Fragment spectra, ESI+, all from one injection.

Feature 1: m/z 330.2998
93.069,5 (C7H9+);
95.084,5 (C7H11+);
98.059,5;
135.115,5 (C10H15+);
264.268,12 (C18H34N+);
266.284,18 (C18H36N+);
276.268,6;
282.279,42 (C18H36NO+);
283.281,8;
294.279,75 (C19H36NO+);
295.283,14;
312.289,100 (C19H38NO2+);
313.292,18;
330.302,6
ID: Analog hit: SPB 18:1;O2 | [M+H]+ | delta +30.0106 | +CH2O. Ion C19H40NO3+, neutral C19H39NO3. The formula is firmer than the structure. Elutes at 245 s.

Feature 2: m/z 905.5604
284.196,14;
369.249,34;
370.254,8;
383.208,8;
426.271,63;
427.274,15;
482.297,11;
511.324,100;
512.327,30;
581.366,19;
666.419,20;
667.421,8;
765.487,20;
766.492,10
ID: No annotation. Elutes at 263 s.

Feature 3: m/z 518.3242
86.095,6 (C5H12N+);
104.106,19 (C5H14NO+);
105.110,3;
123.041,2;
124.999,9 (C2H6O4P+);
181.081,2;
184.072,100;
185.074,5;
195.099,2;
217.157,2;
255.119,2;
258.110,4;
500.317,2;
518.325,11 (C26H49NO7P+ (precursor))
ID: Level 3: LPC 18:3 | C26H48NO7P | [M+H]+. Elutes at 279 s.

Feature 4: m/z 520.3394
86.096,5 (C5H12N+);
104.105,24 (C5H14NO+);
124.998,8 (C2H6O4P+);
184.072,100;
185.075,6;
258.109,3;
337.274,2;
502.329,4;
520.340,11 (C26H51NO7P+ (precursor))
ID: Fragments are those of a lysophosphatidylcholine. Mass fits LPC 18:2, C26H50NO7P, as [M+H]+. Elutes at 291 s.

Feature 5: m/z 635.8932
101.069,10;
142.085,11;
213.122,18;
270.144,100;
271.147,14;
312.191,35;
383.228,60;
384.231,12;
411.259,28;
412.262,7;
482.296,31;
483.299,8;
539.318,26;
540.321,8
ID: No annotation. Elutes at 292 s.

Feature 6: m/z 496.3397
86.096,3;
104.105,16 (C5H14NO+);
124.999,4 (C2H6O4P+);
144.100,3;
162.110,3;
184.072,57;
185.075,4;
236.148,100;
237.151,9;
313.271,3;
480.369,8;
481.370,2;
496.341,8
ID: Level 3: LPC 16:0 | C24H50NO7P | [M+H]+. Elutes at 299 s.

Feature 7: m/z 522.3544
86.096,6 (C5H12N+);
104.106,25 (C5H14NO+);
124.998,5 (C2H6O4P+);
184.072,100 (C5H15NO4P+);
185.076,5;
258.110,2;
339.289,4;
504.344,4 (C26H51NO6P+);
522.356,13 (C26H53NO7P+ (precursor))
ID: Level 3: LPC 18:1 | C26H52NO7P | [M+H]+. Elutes at 306 s.

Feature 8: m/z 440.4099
85.064,4 (C5H9O+);
102.090,14 (C5H12NO+);
121.061,2;
123.116,6 (C9H15+);
128.105,2;
283.262,70 (C18H35O2+);
284.265,12;
285.267,2;
300.289,11 (C18H38NO2+);
301.295,3;
340.321,100 (C21H42NO2+);
341.325,22;
342.328,3;
440.411,42 (C27H54NO3+ (precursor))
ID: Likely formula C27H53NO3 ([M+H]+, ion C27H54NO3+). Estimated probability 0.94. Elutes at 312 s.
Candidates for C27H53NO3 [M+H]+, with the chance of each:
  CCCCCCCCCCCCCCCC(=O)OCCN1C(C)(C)CC(O)CC1(C)C (in silico), p=0.20
  something else, p=0.80

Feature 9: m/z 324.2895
67.054,20 (C5H7+);
81.069,57 (C6H9+);
93.069,24 (C7H9+);
95.084,100 (C7H11+);
105.069,18 (C8H9+);
107.084,17 (C8H11+);
109.100,43 (C8H13+);
119.083,15 (C9H11+);
121.100,18 (C9H13+);
133.100,22 (C10H13+);
147.116,15 (C11H15+);
161.132,15 (C12H17+);
306.279,55 (C20H36NO+);
307.267,22
ID: Best ion formula, uncertain: C20H38NO2+. Estimated probability 0.80. Elutes at 329 s.

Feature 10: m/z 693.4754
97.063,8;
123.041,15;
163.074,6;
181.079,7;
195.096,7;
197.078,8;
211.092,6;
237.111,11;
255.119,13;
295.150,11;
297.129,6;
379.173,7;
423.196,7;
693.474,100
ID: Unknown. Elutes at 334 s.

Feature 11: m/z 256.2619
74.059,3 (C3H8NO+);
88.074,10 (C4H10NO+);
95.086,5;
102.090,9 (C5H12NO+);
109.067,3;
109.102,3 (C8H13+);
116.106,6 (C6H14NO+);
121.102,3;
123.077,3;
123.116,2 (C9H15+);
130.119,3;
137.094,8;
139.074,6;
256.262,100 (C16H34NO+ (precursor))
ID: Likely formula C16H33NO ([M+H]+, ion C16H34NO+). Class: Fatty Acyls. Estimated probability 0.95. Elutes at 354 s.
Candidates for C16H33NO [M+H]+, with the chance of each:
  Palmitamide, CCCCCCCCCCCCCCCC(N)=O, p=0.35
  something else, p=0.65

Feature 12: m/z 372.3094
85.100,7 (C6H13+);
88.036,7;
95.085,12 (C7H11+);
106.048,100 (C3H8NO3+);
109.064,16 (C7H9O+);
109.098,10;
123.039,10;
123.079,13 (C8H11O+);
169.085,12 (C9H13O3+);
183.063,8;
193.084,6;
209.076,6;
250.170,8;
267.117,6
ID: Composition C21H42NO4+; not identified further. Estimated probability 0.95. Elutes at 356 s.

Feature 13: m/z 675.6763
97.100,5 (C7H13+);
109.099,4 (C8H13+);
111.115,6 (C8H15+);
114.090,5 (C6H12NO+);
128.106,5 (C7H14NO+);
135.115,6 (C10H15+);
142.121,5 (C8H16NO+);
149.131,6 (C11H17+);
163.147,5 (C12H19+);
303.303,17 (C22H39+);
321.315,27 (C22H41O+);
322.318,7;
338.341,100 (C22H44NO+);
339.344,26
ID: Composition C44H87N2O2+; not identified further. Estimated probability 0.99. Elutes at 410 s.

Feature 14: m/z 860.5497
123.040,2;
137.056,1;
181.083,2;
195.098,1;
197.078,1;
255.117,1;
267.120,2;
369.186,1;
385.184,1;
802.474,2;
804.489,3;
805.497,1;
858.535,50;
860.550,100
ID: Unknown. Elutes at 419 s.

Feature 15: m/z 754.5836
259.242,19 (C19H31+);
276.268,100 (C19H34N+);
277.270,21;
280.263,57 (C18H34NO+);
294.280,16;
376.321,25 (C24H42NO2+);
394.330,13 (C24H44NO3+);
510.501,15 (C36H64N+);
526.502,15;
538.498,39;
539.503,13;
556.507,35 (C37H66NO2+);
557.510,15;
574.519,18 (C37H68NO3+)
ID: Likely formula C43H79NO9 ([M+H]+, ion C43H80NO9+). Estimated probability 0.97. Elutes at 445 s.

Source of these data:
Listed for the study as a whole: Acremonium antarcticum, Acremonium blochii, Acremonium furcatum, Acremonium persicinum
Instrument: impact HD
Preparation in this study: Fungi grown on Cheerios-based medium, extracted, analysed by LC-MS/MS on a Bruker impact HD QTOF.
Study design: Fungal isolates from a culture collection were grown on a Cheerios-based medium and profiled by LC-MS/MS for molecular networking. The runs include many fungal isolates, medium-only Cheerios controls, blanks and pooled QC.
Method: LC-MS/MS, Bruker impact HD
Medium: Cheerios-based medium
Data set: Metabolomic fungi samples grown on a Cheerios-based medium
